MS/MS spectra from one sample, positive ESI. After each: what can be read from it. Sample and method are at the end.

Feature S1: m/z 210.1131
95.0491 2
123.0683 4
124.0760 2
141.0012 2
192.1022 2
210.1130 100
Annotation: Composition C11H16NO3+; not identified further. Estimated probability 0.98. Retention time: 6.0 min. Energy setting: 30.
Peak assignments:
95.0491 C6H7O+
123.0683 C7H9NO+•
124.0760 C7H10NO+
192.1022 C11H14NO2+
210.1130 precursor
Possible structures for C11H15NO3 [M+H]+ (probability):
2-(2,6-dimethyl-4-oxo-1-pyridinyl)butanoic acid, CCC(C(=O)O)n1c(C)cc(=O)cc1C (28%)
not listed (72%)

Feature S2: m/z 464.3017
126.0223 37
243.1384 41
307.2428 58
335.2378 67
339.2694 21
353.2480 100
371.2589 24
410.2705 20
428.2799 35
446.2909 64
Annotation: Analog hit: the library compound | CC(CCC(=O)OCCN)C1CCC2C3C(O)CC4CC(O)CCC4(C)C3CC(=O)C12C | [M+H]+ | delta +13.9793 | +O -H2. That gives C26H41NO6 ([M+H]+). The link is tentative. Retention time: 5.7 min. Energy setting: 30.
Peak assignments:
243.1384 C16H19O2+
307.2428 C23H31+
335.2378 C24H31O+
353.2480 C24H33O2+
371.2589 C24H35O3+
410.2705 C26H36NO3+
428.2799 C26H38NO4+
446.2909 C26H40NO5+

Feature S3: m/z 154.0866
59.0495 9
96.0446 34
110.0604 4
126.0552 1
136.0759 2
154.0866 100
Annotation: Composition C8H12NO2+; not identified further. Estimated probability 1.00. Retention time: 5.8 min. Energy setting: 30.
Peak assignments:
59.0495 C3H7O+
96.0446 C5H6NO+
110.0604 C6H8NO+
136.0759 C8H10NO+
154.0866 precursor

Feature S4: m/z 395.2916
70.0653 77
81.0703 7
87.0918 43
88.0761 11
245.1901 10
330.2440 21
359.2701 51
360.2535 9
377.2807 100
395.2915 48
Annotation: Likely formula C22H38N2O4 ([M+H]+, ion C22H39N2O4+). Estimated probability 0.83. Retention time: 5.9 min. Energy setting: 30.
Peak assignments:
70.0653 C4H8N+
81.0703 C6H9+
87.0918 C4H11N2+
88.0761 C4H10NO+
245.1901 C17H25O+
330.2440 C21H32NO2+
359.2701 C22H35N2O2+
360.2535 C22H34NO3+
377.2807 C22H37N2O3+
395.2915 precursor

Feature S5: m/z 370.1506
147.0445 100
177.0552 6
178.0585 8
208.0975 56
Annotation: Composition C17H24NO8+; not identified further. Estimated probability 0.97. Retention time: 6.1 min. Energy setting: 30.
Peak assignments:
147.0445 C9H7O2+
177.0552 C10H9O3+
208.0975 C11H14NO3+

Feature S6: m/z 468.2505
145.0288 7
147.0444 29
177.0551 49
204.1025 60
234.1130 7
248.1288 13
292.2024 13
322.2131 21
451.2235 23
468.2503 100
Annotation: Composition C26H34N3O5+; not identified further. Likely class: Cinnamic acids and derivatives. Estimated probability 1.00. Retention time: 5.8 min. Energy setting: 30.
Peak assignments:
145.0288 C9H5O2+
147.0444 C9H7O2+
177.0551 C10H9O3+
204.1025 C12H14NO2+
234.1130 C13H16NO3+
248.1288 C14H18NO3+
292.2024 C16H26N3O2+
322.2131 C17H28N3O3+
451.2235 C26H31N2O5+
468.2503 precursor

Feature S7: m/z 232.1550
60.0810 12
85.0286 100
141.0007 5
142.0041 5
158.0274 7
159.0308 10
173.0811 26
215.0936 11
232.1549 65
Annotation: Composition C11H22NO4+; not identified further. Estimated probability 1.00. Retention time: 5.9 min. Energy setting: 30.
Peak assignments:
60.0810 C3H10N+
85.0286 C4H5O2+
173.0811 C8H13O4+
232.1549 precursor

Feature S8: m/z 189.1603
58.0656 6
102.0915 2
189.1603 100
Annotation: Composition C9H21N2O2+; not identified further. Estimated probability 0.98. Retention time: 6.0 min. Energy setting: 30.
Peak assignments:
58.0656 C3H8N+
102.0915 C5H12NO+
189.1603 precursor

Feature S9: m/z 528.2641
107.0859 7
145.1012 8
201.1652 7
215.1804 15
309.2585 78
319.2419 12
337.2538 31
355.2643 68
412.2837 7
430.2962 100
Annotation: Likely formula C26H41NO8S ([M+H]+, ion C26H42NO8S+). Likely class: Steroids and steroid derivatives. Estimated probability 0.99. Retention time: 6.1 min. Energy setting: 30.
Peak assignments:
107.0859 C8H11+
145.1012 C11H13+
201.1652 C15H21+
215.1804 C16H23+
309.2585 C23H33+
319.2419 C24H31+
337.2538 C24H33O+
355.2643 C24H35O2+
430.2962 C26H40NO4+
Possible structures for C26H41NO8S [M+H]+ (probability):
CC(CCC(=O)NCC(=O)O)C1CCC2C3CCC4CC(OS(=O)(=O)O)CCC4(C)C3CC(=O)C12C (in silico) (22%)
not listed (78%)

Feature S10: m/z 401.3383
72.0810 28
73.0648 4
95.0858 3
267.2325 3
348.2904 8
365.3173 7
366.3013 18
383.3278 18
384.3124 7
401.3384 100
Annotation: Likely formula C22H44N2O4 ([M+H]+, ion C22H45N2O4+). Estimated probability 0.97. Retention time: 5.8 min. Energy setting: 30.
Peak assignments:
72.0810 C4H10N+
73.0648 C4H9O+
95.0858 C7H11+
267.2325 C17H31O2+
348.2904 C22H38NO2+
365.3173 C22H41N2O2+
366.3013 C22H40NO3+
383.3278 C22H43N2O3+
384.3124 C22H42NO4+
401.3384 precursor

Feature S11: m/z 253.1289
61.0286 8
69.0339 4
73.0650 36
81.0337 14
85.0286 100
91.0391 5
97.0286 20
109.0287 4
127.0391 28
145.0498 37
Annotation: Likely formula C10H20O7 ([M+H]+, ion C10H21O7+). Estimated probability 0.99. Retention time: 5.8 min. Energy setting: 30.
Peak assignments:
61.0286 C2H5O2+
69.0339 C4H5O+
73.0650 C4H9O+
81.0337 C5H5O+
85.0286 C4H5O2+
91.0391 C3H7O3+
97.0286 C5H5O2+
109.0287 C6H5O2+
127.0391 C6H7O3+

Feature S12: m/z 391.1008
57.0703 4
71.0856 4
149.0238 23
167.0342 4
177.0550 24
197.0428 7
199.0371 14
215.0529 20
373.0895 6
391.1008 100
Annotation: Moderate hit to 3-O-Feruloylquinic acid, COc1cc(C=CC(=O)OC2CC(O)(C(=O)O)CC(O)C2O)ccc1O; C17H20O9 as [M+Na]+. The formula is firmer than the structure. (Organooxygen compounds). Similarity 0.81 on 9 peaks. Retention time: 5.9 min. Energy setting: 30.
Peak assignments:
57.0703 C4H9+
71.0856 C5H11+
149.0238 C8H5O3+
177.0550 C10H9O3+
197.0428 C7H10NaO5+
199.0371 C10H8NaO3+
215.0529 C7H12NaO6+
373.0895 C17H18NaO8+
391.1008 precursor

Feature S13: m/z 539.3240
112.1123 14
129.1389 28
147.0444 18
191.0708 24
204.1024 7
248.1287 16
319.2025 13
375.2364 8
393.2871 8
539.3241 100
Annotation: Likely formula C30H42N4O5 ([M+H]+, ion C30H43N4O5+). Estimated probability 0.97. Retention time: 5.8 min. Energy setting: 30.
Peak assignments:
112.1123 C7H14N+
129.1389 C7H17N2+
147.0444 C9H7O2+
191.0708 C11H11O3+
204.1024 C12H14NO2+
248.1287 C14H18NO3+
319.2025 C18H27N2O3+
393.2871 C21H37N4O3+
539.3241 precursor
Possible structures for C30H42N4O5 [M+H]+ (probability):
COc1ccc(C=CC(=O)N2CCCCNCCCNC(c3ccc(O)cc3)CC(=O)NCCC2)cc1OC (in silico) (13%)
not listed (87%)

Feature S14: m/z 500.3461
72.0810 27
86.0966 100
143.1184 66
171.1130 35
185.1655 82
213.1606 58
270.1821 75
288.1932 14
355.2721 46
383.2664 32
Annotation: Likely formula C24H45N5O6 ([M+H]+, ion C24H46N5O6+). Likely class: Polypeptides. Estimated probability 1.00. Retention time: 6.0 min. Energy setting: 30.
Peak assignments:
72.0810 C4H10N+
86.0966 C5H12N+
143.1184 C7H15N2O+
171.1130 C8H15N2O2+
185.1655 C10H21N2O+
213.1606 C11H21N2O2+
270.1821 C13H24N3O3+
288.1932 C13H26N3O4+
355.2721 C18H35N4O3+
383.2664 C19H35N4O4+

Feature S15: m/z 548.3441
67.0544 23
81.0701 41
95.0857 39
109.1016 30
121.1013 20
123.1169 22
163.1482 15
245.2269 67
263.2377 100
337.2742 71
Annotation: Likely formula C27H46O10 ([M+NH4]+, ion C27H50NO10+). Likely class: Fatty Acyls. Estimated probability 0.92. Retention time: 5.7 min. Energy setting: 30.
Peak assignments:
67.0544 C5H7+
81.0701 C6H9+
95.0857 C7H11+
109.1016 C8H13+
121.1013 C9H13+
123.1169 C9H15+
163.1482 C12H19+
245.2269 C18H29+
263.2377 C18H31O+
337.2742 C21H37O3+

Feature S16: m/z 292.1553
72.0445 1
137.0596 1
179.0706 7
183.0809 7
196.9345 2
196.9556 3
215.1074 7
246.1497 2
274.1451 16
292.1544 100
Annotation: Likely formula C16H21NO4 ([M+H]+, ion C16H22NO4+). Estimated probability 0.85. Retention time: 5.7 min. Energy setting: 30.
Peak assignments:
72.0445 C3H6NO+
137.0596 C8H9O2+
179.0706 C10H11O3+
183.0809 C13H11O+
215.1074 C14H15O2+
246.1497 C15H20NO2+
274.1451 C16H20NO3+
292.1544 precursor

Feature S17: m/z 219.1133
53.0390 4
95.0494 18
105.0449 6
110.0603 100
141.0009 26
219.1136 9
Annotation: Composition C12H15N2O2+; not identified further. Estimated probability 0.99. Retention time: 5.7 min. Energy setting: 30.
Peak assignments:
95.0494 C6H7O+
105.0449 C6H5N2+
110.0603 C6H8NO+
219.1136 precursor

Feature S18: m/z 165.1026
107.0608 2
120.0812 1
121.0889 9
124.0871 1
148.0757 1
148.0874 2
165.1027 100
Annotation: Composition C9H13N2O+; not identified further. Estimated probability 0.99. Retention time: 5.8 min. Energy setting: 30.
Peak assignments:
107.0608 C6H7N2+
120.0812 C8H10N+
121.0889 C8H11N+•
148.0757 C9H10NO+
165.1027 precursor

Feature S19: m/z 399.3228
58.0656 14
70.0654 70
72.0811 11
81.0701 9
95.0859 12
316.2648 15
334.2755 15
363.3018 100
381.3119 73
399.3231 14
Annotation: Likely formula C22H42N2O4 ([M+H]+, ion C22H43N2O4+). Estimated probability 0.92. Retention time: 5.8 min. Energy setting: 30.
Peak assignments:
58.0656 C3H8N+
70.0654 C4H8N+
72.0811 C4H10N+
81.0701 C6H9+
95.0859 C7H11+
316.2648 C21H34NO+
334.2755 C21H36NO2+
363.3018 C22H39N2O2+
381.3119 C22H41N2O3+
399.3231 precursor

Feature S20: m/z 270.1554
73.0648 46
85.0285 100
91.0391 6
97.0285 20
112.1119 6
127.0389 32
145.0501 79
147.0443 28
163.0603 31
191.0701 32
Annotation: Likely formula C10H20O7 ([M+NH4]+, ion C10H24NO7+). Estimated probability 0.96. Retention time: 5.8 min. Energy setting: 30.
Peak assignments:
73.0648 C4H9O+
85.0285 C4H5O2+
91.0391 C3H7O3+
97.0285 C5H5O2+
127.0389 C6H7O3+
145.0501 C6H9O4+
147.0443 C9H7O2+
Possible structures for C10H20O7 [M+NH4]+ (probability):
2,3-Butanediol glucoside, CC(O)C(C)OC1OC(CO)C(O)C(O)C1O (8%)
2-(3-hydroxybutoxy)-6-(hydroxymethyl)oxane-3,4,5-triol, CC(O)CCOC1OC(CO)C(O)C(O)C1O (5%)
not listed (87%)

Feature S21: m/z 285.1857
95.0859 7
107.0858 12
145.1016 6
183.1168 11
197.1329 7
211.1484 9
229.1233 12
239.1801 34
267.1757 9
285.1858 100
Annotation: Composition C19H25O2+; not identified further. Estimated probability 1.00. Retention time: 5.9 min. Energy setting: 30.
Peak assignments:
95.0859 C7H11+
107.0858 C8H11+
145.1016 C11H13+
183.1168 C14H15+
197.1329 C15H17+
211.1484 C16H19+
229.1233 C15H17O2+
239.1801 C18H23+
267.1757 C19H23O+
285.1858 precursor

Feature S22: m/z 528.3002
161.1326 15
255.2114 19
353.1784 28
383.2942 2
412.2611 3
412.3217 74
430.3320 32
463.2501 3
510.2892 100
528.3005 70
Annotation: Likely formula C27H45NO7S ([M+H]+, ion C27H46NO7S+). Likely class: Steroids and steroid derivatives. Estimated probability 0.97. Retention time: 5.8 min. Energy setting: 30.
Peak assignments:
161.1326 C12H17+
255.2114 C19H27+
353.1784 C19H29O4S+
430.3320 C27H44NO3+
510.2892 C27H44NO6S+
528.3005 precursor

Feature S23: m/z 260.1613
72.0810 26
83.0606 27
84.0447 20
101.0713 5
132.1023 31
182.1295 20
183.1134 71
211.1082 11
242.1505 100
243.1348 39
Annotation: Likely formula C11H21N3O4 ([M+H]+, ion C11H22N3O4+). Likely class: Carboxylic acids and derivatives. Estimated probability 0.99. Retention time: 5.9 min. Energy setting: 30.
Peak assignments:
72.0810 C4H10N+
83.0606 C4H7N2+
84.0447 C4H6NO+
101.0713 C4H9N2O+
132.1023 C6H14NO2+
182.1295 C9H16N3O+
183.1134 C9H15N2O2+
211.1082 C10H15N2O3+
242.1505 C11H20N3O3+
243.1348 C11H19N2O4+
Possible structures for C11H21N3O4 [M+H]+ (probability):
COC(=O)C(NC(=O)C(N)CCC(N)=O)C(C)C (in silico) (12%)
not listed (88%)

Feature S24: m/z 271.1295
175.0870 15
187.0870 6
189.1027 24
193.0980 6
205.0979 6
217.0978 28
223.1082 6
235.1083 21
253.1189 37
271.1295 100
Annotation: Likely formula C12H18N2O5 ([M+H]+, ion C12H19N2O5+). Likely class: Diazines. Estimated probability 0.99. Retention time: 5.8 min. Energy setting: 30.
Peak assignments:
175.0870 C10H11N2O+
187.0870 C11H11N2O+
189.1027 C11H13N2O+
193.0980 C10H13N2O2+
205.0979 C11H13N2O2+
217.0978 C12H13N2O2+
223.1082 C11H15N2O3+
235.1083 C12H15N2O3+
253.1189 C12H17N2O4+
271.1295 precursor
Possible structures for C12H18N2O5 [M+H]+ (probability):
OCC(O)C=Cc1cnc(CC(O)C(O)CO)cn1 (27%)
not listed (73%)

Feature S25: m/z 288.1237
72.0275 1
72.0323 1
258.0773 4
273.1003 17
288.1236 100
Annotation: Likely formula C16H17NO4 ([M+H]+, ion C16H18NO4+). Estimated probability 0.96. Retention time: 5.7 min. Energy setting: 30.
Peak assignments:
258.0773 C14H12NO4+
273.1003 C15H15NO4+•
288.1236 precursor
Possible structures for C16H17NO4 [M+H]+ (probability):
7,8-dimethoxy-2,2-dimethyl-6H-pyrano[3,2-c]quinolin-5-one, COc1ccc2c3c(c(=O)[nH]c2c1OC)C=CC(C)(C)O3 (10%)
1,2,5,8-tetramethoxy-9H-carbazole, COc1ccc2c([nH]c3c(OC)ccc(OC)c32)c1OC (10%)
1,2,7,8-tetramethoxy-9H-carbazole, COc1ccc2c([nH]c3c(OC)c(OC)ccc32)c1OC (9%)
1,2,4,8-tetramethoxy-9H-carbazole, COc1cc(OC)c2c([nH]c3c(OC)cccc32)c1OC (6%)
not listed (65%)

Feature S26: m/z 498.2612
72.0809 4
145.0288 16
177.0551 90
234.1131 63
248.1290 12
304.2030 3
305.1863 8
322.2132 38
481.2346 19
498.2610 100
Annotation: Composition C27H36N3O6+; not identified further. Likely class: Phenols. Estimated probability 1.00. Retention time: 5.8 min. Energy setting: 30.
Peak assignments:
72.0809 C4H10N+
145.0288 C9H5O2+
177.0551 C10H9O3+
234.1131 C13H16NO3+
248.1290 C14H18NO3+
305.1863 C17H25N2O3+
322.2132 C17H28N3O3+
481.2346 C27H33N2O6+
498.2610 precursor

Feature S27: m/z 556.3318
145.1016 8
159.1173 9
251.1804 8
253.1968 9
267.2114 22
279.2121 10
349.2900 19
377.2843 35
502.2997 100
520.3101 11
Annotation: Likely formula C29H49NO7S ([M+H]+, ion C29H50NO7S+). Likely class: Steroids and steroid derivatives. Estimated probability 0.84. Retention time: 5.7 min. Energy setting: 30.
Peak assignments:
145.1016 C11H13+
159.1173 C12H15+
251.1804 C19H23+
267.2114 C20H27+
279.2121 C21H27+
349.2900 C26H37+
377.2843 C27H37O+
502.2997 C29H44NO4S+
520.3101 C29H46NO5S+

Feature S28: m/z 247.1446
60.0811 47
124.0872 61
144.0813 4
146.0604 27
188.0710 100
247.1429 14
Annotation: Composition C14H19N2O2+; not identified further. Likely class: Carboxylic acids and derivatives. Estimated probability 1.00. Retention time: 5.7 min. Energy setting: 30.
Peak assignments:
60.0811 C3H10N+
144.0813 C10H10N+
146.0604 C9H8NO+
188.0710 C11H10NO2+
247.1429 precursor

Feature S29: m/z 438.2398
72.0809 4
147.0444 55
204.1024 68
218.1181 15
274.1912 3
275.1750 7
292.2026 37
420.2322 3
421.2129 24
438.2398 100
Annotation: Composition C25H32N3O4+; not identified further. Estimated probability 1.00. Retention time: 5.9 min. Energy setting: 30.
Peak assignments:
72.0809 C4H10N+
147.0444 C9H7O2+
204.1024 C12H14NO2+
218.1181 C13H16NO2+
274.1912 C16H24N3O+
292.2026 C16H26N3O2+
421.2129 C25H29N2O4+
438.2398 precursor

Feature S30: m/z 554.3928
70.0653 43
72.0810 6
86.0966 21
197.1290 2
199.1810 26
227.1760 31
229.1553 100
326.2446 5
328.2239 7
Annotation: Likely formula C28H51N5O6 ([M+H]+, ion C28H52N5O6+). Likely class: Polypeptides. Estimated probability 0.97. Retention time: 5.9 min. Energy setting: 30.
Peak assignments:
70.0653 C4H8N+
72.0810 C4H10N+
86.0966 C5H12N+
199.1810 C11H23N2O+
227.1760 C12H23N2O2+
229.1553 C11H21N2O3+
326.2446 C17H32N3O3+
328.2239 C16H30N3O4+

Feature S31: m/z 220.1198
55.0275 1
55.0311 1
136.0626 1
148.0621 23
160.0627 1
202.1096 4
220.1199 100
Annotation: Composition C10H14N5O+; not identified further. Likely class: Imidazopyrimidines. Estimated probability 1.00. Retention time: 6.0 min. Energy setting: 30.
Peak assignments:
136.0626 C5H6N5+
148.0621 C6H6N5+
160.0627 C7H6N5+
202.1096 C10H12N5+
220.1199 precursor

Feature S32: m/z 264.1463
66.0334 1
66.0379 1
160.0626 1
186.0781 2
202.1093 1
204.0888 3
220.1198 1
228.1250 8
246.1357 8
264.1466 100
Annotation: Formula C12H17N5O2 ([M+H]+), rings plus double bonds: 7. No structure assigned. Retention time: 6.1 min. Energy setting: 30.
Peak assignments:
66.0334 C4H4N+
160.0626 C7H6N5+
186.0781 C9H8N5+
202.1093 C10H12N5+
204.0888 C9H10N5O+
220.1198 C10H14N5O+
228.1250 C12H14N5+
246.1357 C12H16N5O+
264.1466 precursor

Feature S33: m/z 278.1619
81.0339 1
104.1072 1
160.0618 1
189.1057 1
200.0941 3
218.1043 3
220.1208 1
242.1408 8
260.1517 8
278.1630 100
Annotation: Level 4: C13H19N5O2 | [M+H]+. Retention time: 5.8 min. Energy setting: 30.
Peak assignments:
81.0339 C5H5O+
104.1072 C5H14NO+
160.0618 C7H6N5+
200.0941 C10H10N5+
218.1043 C10H12N5O+
220.1208 C10H14N5O+
242.1408 C13H16N5+
260.1517 C13H18N5O+
278.1630 precursor

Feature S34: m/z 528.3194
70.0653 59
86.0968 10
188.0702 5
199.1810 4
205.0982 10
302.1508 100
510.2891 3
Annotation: Likely formula C28H41N5O5 ([M+H]+, ion C28H42N5O5+). Estimated probability 0.99. Retention time: 5.9 min. Energy setting: 30.
Peak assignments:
70.0653 C4H8N+
86.0968 C5H12N+
199.1810 C11H23N2O+
205.0982 C11H13N2O2+
302.1508 C16H20N3O3+
Possible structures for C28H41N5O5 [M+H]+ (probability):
CCC(C)C(NC(=O)C(N)CC(C)C)C(=O)N1CCCC1C(=O)NC(Cc1c[nH]c2ccccc12)C(=O)O (in silico) (7%)
CCC(C)C(N)C(=O)NC(C(=O)N1CCCC1C(=O)NC(Cc1c[nH]c2ccccc12)C(=O)O)C(C)CC (in silico) (4%)
not listed (89%)

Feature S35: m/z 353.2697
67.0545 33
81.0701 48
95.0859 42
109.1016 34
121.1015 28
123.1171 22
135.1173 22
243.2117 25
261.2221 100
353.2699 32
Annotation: Composition C21H37O4+; not identified further. Likely class: Fatty Acyls. Estimated probability 1.00. Retention time: 6.0 min. Energy setting: 30.
Peak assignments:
67.0545 C5H7+
81.0701 C6H9+
95.0859 C7H11+
109.1016 C8H13+
121.1015 C9H13+
123.1171 C9H15+
135.1173 C10H15+
243.2117 C18H27+
261.2221 C18H29O+
353.2699 precursor

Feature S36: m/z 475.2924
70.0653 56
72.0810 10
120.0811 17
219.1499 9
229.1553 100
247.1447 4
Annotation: Composition C25H39N4O5+; not identified further. Likely class: Polypeptides. Estimated probability 1.00. Retention time: 5.8 min. Energy setting: 30.
Peak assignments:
70.0653 C4H8N+
72.0810 C4H10N+
120.0811 C8H10N+
219.1499 C13H19N2O+
229.1553 C11H21N2O3+

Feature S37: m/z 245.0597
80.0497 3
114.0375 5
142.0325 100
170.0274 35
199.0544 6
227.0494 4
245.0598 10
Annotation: Composition C9H13N2O4S+; not identified further. Likely class: Carboxylic acids and derivatives. Estimated probability 1.00. Retention time: 5.8 min. Energy setting: 30.
Peak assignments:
114.0375 C5H8NS+
142.0325 C6H8NOS+
170.0274 C7H8NO2S+
199.0544 C8H11N2O2S+
245.0598 precursor

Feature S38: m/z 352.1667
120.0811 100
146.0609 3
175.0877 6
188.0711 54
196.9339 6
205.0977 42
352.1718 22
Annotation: Neutral formula C20H21N3O3 ([M+H]+); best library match H-phe-trp-oh, SMILES NC(Cc1ccccc1)C(=O)NC(Cc1c[nH]c2ccccc12)C(=O)O. (Carboxylic acids and derivatives). Retention time: 6.0 min. Energy setting: 30.
Peak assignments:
120.0811 C8H10N+ phenylalanine immonium
146.0609 C9H8NO+
175.0877 C10H11N2O+
188.0711 C11H10NO2+ (piece *C(Cc1c[nH]c2ccccc12)C(=O)O)
205.0977 C11H13N2O2+ (piece *NC(Cc1c[nH]c2ccccc12)C(=O)O)

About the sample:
Organism or sample type: Homo sapiens
Acquired on: Thermo Q Exactive Plus Orbitrap
Method: HILIC, positive mode
Material: jejunum lumen supernatant
Time: time point 14
Sample: factor: Time point 14
Data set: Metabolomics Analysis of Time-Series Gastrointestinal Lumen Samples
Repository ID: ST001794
